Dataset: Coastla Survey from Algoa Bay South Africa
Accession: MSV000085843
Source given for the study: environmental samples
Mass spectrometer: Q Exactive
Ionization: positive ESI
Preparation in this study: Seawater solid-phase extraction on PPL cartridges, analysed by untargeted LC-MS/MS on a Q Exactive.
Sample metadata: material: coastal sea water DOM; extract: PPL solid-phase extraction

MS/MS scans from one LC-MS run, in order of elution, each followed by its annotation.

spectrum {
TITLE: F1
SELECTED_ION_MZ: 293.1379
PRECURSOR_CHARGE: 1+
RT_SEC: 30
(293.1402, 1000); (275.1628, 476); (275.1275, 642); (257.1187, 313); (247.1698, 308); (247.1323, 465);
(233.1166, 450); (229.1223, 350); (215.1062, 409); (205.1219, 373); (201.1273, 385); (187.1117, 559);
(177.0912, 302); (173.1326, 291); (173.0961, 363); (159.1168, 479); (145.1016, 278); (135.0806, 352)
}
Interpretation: The ion is C16H21O5+.
Peak assignments: 135.0806: C9H11O+ (loss of C7H10O4) | 145.1016: C11H13+ (loss of C5H8O5) | 159.1168: C12H15+ (loss of C4H6O5) | 173.0961: C12H13O+ (loss of C4H8O4) | 173.1326: C13H17+ (loss of C3H4O5) | 177.0912: C11H13O2+ (loss of C5H8O3) | 187.1117: C13H15O+ (loss of C3H6O4) | 201.1273: C14H17O+ (loss of C2H4O4) | 229.1223: C15H17O2+ (loss of CH2O2 + H2O) | 257.1187: C16H17O3+ (loss of 2 H2O) | 275.1275: C16H19O4+ (loss of H2O) | 293.1402: precursor

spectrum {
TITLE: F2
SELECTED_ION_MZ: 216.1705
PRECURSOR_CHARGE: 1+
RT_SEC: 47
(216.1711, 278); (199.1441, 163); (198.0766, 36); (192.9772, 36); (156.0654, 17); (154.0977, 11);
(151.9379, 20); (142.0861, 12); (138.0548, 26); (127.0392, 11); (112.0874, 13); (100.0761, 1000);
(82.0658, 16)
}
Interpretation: The ion is C10H22N3O2+. Class: Carboxylic acids and derivatives.
Peak assignments: 100.0761: C5H10NO+ (loss of C5H12N2O) | 199.1441: C10H19N2O2+ (loss of NH3) | 216.1711: precursor

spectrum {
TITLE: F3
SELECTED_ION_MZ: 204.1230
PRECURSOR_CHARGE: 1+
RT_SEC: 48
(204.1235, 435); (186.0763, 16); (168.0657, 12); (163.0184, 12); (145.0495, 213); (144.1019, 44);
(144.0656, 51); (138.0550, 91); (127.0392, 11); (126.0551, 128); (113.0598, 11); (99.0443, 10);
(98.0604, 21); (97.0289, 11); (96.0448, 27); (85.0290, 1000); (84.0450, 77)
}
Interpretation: The ion is C9H18NO4+. Class: Fatty Acyls.
Peak assignments: 84.0450: C4H6NO+ (loss of C5H12O3) | 85.0290: C4H5O2+ (loss of C5H13NO2) | 126.0551: C6H8NO2+ (loss of C3H10O2) | 138.0550: C7H8NO2+ (loss of C2H10O2) | 144.0656: C6H10NO3+ (loss of C3H8O) | 144.1019: C7H14NO2+ (loss of C2H4O2) | 145.0495: C6H9O4+ (loss of C3H9N) | 204.1235: precursor

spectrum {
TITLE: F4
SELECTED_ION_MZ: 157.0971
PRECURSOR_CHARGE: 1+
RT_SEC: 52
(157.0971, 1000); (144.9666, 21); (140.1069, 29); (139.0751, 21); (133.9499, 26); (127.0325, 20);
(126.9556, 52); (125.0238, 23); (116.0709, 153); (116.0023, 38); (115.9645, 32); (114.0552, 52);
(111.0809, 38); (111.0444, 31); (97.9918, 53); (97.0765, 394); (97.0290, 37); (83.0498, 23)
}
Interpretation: The ion is C7H13N2O2+.
Peak assignments: 83.0498: C5H7O+ (loss of C2H6N2O) | 97.0290: C5H5O2+ (loss of C2H8N2) | 97.0765: C5H9N2+ (loss of C2H4O2) | 111.0444: C6H7O2+ (loss of CH6N2) | 114.0552: C5H8NO2+ (loss of C2H5N) | 116.0709: C5H10NO2+ (loss of C2H3N) | 157.0971: precursor

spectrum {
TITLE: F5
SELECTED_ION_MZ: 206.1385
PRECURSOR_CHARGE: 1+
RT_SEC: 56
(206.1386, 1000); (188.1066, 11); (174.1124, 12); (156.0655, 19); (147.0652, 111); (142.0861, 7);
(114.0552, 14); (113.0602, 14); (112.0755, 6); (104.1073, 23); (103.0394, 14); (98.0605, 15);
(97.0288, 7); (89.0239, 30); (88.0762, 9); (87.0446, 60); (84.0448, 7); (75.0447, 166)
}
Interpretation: The ion is C9H20NO4+.
Peak assignments: 75.0447: C3H7O2+ (loss of C6H13NO2) | 84.0448: C4H6NO+ (loss of C5H14O3) | 87.0446: C4H7O2+ (loss of C5H13NO2) | 88.0762: C4H10NO+ (loss of C5H10O3) | 89.0239: C3H5O3+ (loss of C6H15NO) | 97.0288: C5H5O2+ (loss of C4H15NO2) | 98.0605: C5H8NO+ (loss of C4H12O3) | 103.0394: C4H7O3+ (loss of C5H13NO) | 104.1073: C5H14NO+ (loss of C4H6O3) | 113.0602: C6H9O2+ (loss of C3H11NO2) | 142.0861: C7H12NO2+ (loss of C2H8O2) | 147.0652: C6H11O4+ (loss of C3H9N) | 174.1124: C8H16NO3+ (loss of CH4O) | 206.1386: precursor

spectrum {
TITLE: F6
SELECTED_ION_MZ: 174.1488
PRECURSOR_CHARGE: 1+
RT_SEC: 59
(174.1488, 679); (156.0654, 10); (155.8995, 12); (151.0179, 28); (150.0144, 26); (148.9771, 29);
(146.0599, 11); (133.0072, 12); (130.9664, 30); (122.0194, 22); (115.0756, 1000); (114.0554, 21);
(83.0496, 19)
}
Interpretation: The ion is C9H20NO2+.
Peak assignments: 115.0756: C6H11O2+ (loss of C3H9N) | 174.1488: precursor
Candidates for C9H20NO2 [M]+, with the chance of each: [(2R)-2-hydroxy-4-oxohexyl]-trimethylazanium, CCC(=O)CC(O)C[N+](C)(C)C 17% | Butyrylcholine, CCCC(=O)OCC[N+](C)(C)C 5% | none of these 78%

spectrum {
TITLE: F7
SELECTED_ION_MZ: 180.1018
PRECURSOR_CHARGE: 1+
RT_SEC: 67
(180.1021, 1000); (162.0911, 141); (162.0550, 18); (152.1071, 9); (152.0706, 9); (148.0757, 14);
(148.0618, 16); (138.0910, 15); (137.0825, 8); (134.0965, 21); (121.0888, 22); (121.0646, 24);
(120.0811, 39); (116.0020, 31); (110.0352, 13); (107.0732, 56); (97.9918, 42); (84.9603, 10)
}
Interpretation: Ion C10H14NO2+, likely [M+H]+ of C10H13NO2; structure open.
Peak assignments: 107.0732: C7H9N+• | 120.0811: C8H10N+ (loss of C2H4O2) | 121.0646: C8H9O+ (loss of C2H5NO) | 121.0888: C8H11N+• | 134.0965: C9H12N+ (loss of CH2O2) | 138.0910: C8H12NO+ (loss of C2H2O) | 148.0757: C9H10NO+ (loss of CH4O) | 152.0706: C8H10NO2+ (loss of C2H4) | 152.1071: C9H14NO+ (loss of CO) | 162.0911: C10H12NO+ (loss of H2O) | 180.1021: precursor
Candidates for C10H13NO2 [M+H]+, with the chance of each: fusaric acid, CCCCc1ccc(C(=O)O)nc1 19% | 3-(5-ethyl-2-pyridinyl)propanoic acid, CCc1ccc(CCC(=O)O)nc1 4% | none of these 77%

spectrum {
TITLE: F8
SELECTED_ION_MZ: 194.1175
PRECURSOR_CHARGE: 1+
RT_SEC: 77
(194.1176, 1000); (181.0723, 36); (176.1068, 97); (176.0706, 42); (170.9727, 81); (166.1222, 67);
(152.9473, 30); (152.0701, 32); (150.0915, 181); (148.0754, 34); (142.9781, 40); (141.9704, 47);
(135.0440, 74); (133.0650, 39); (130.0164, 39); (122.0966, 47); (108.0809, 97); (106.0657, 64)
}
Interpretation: The ion is C11H16NO2+.
Peak assignments: 106.0657: C7H8N+ (loss of C4H8O2) | 108.0809: C7H10N+ (loss of C4H6O2) | 122.0966: C8H12N+ (loss of C3H4O2) | 133.0650: C9H9O+ (loss of C2H7NO) | 135.0440: C8H7O2+ (loss of C3H9N) | 148.0754: C9H10NO+ (loss of C2H6O) | 150.0915: C9H12NO+ (loss of C2H4O) | 166.1222: C10H16NO+ (loss of CO) | 176.1068: C11H14NO+ (loss of H2O) | 194.1176: precursor

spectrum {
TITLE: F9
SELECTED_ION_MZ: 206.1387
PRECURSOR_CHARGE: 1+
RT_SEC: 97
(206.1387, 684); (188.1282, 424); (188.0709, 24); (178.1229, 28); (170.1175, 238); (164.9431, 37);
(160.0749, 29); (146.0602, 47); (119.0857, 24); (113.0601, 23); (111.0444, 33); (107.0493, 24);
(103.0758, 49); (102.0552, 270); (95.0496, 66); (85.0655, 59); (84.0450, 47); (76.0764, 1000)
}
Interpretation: Neutral formula C9H19NO4 ([M+H]+); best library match Dexpanthenol, SMILES CC(C)(CO)C(O)C(=O)NCCCO.
Peak assignments: 76.0764: C3H10NO+ (loss of C6H10O3) | 84.0450: C4H6NO+ (loss of C5H14O3) | 85.0655: C5H9O+ (loss of C4H11NO3) | 95.0496: C6H7O+ (loss of C3H13NO3) | 102.0552: C4H8NO2+ from *C(=O)NCCCO | 103.0758: C5H11O2+ from *C(O)C(C)(C)CO | 113.0601: C6H9O2+ (loss of C3H11NO2) | 170.1175: C9H16NO2+ (loss of 2 H2O) | 188.1282: C9H18NO3+ (loss of H2O) | 206.1387: precursor

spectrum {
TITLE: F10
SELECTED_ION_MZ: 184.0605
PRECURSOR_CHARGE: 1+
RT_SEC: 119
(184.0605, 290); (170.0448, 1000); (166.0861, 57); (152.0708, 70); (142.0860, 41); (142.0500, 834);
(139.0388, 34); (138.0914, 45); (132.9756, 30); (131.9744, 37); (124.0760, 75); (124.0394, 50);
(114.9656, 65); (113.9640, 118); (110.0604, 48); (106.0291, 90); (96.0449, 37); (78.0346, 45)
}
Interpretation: Ion C8H10NO4+, likely [M+H]+ of C8H9NO4; structure open. Class: Pyridines and derivatives.
Peak assignments: 78.0346: C5H4N+ (loss of C3H6O4) | 106.0291: C6H4NO+ (loss of C2H6O3) | 110.0604: C6H8NO+ (loss of C2H2O3) | 124.0394: C6H6NO2+ (loss of C2H4O2) | 142.0500: C6H8NO3+ (loss of C2H2O) | 170.0448: C7H8NO4+ (loss of CH2) | 184.0605: precursor
Candidates for C8H9NO4 [M+H]+, with the chance of each: methyl 5-(dihydroxymethyl)pyridine-2-carboxylate, COC(=O)c1ccc(C(O)O)cn1 16% | none of these 84%

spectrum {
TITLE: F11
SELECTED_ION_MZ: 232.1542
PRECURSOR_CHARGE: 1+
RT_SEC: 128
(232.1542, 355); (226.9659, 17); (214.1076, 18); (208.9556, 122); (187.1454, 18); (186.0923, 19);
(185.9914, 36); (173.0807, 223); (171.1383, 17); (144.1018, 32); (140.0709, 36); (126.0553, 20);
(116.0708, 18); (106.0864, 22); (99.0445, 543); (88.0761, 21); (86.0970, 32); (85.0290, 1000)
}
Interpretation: Fragments are those of a acylcarnitine. Mass fits CAR 4:0, C11H21NO4, as [M+H]+.
Peak assignments: 85.0290: C4H5O2+ (loss of C7H17NO2) | 99.0445: C5H7O2+ (loss of C6H15NO2) | 173.0807: C8H13O4+ (loss of C3H9N) | 232.1542: precursor

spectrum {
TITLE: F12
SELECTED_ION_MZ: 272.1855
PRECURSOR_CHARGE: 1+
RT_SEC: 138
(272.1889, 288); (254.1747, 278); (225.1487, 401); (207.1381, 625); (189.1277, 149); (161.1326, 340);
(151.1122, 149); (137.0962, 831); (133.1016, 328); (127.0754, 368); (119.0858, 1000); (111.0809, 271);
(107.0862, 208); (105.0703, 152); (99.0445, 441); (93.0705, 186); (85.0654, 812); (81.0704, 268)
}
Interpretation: Ion formula probably C14H26NO4+.
Peak assignments: 81.0704: C6H9+ (loss of C8H17NO4) | 85.0654: C5H9O+ (loss of C9H17NO3) | 93.0705: C7H9+ (loss of C7H17NO4) | 99.0445: C5H7O2+ (loss of C9H19NO2) | 105.0703: C8H9+ (loss of C6H17NO4) | 107.0862: C8H11+ (loss of C6H15NO4) | 111.0809: C7H11O+ (loss of C7H15NO3) | 119.0858: C9H11+ (loss of C5H15NO4) | 127.0754: C7H11O2+ (loss of C7H15NO2) | 133.1016: C10H13+ (loss of C4H13NO4) | 137.0962: C9H13O+ (loss of C5H13NO3) | 151.1122: C10H15O+ (loss of C4H11NO3) | 161.1326: C12H17+ (loss of C2H9NO4) | 189.1277: C13H17O+ (loss of CH9NO3) | 207.1381: C13H19O2+ (loss of CH7NO2) | 225.1487: C13H21O3+ (loss of CH5NO) | 272.1889: precursor
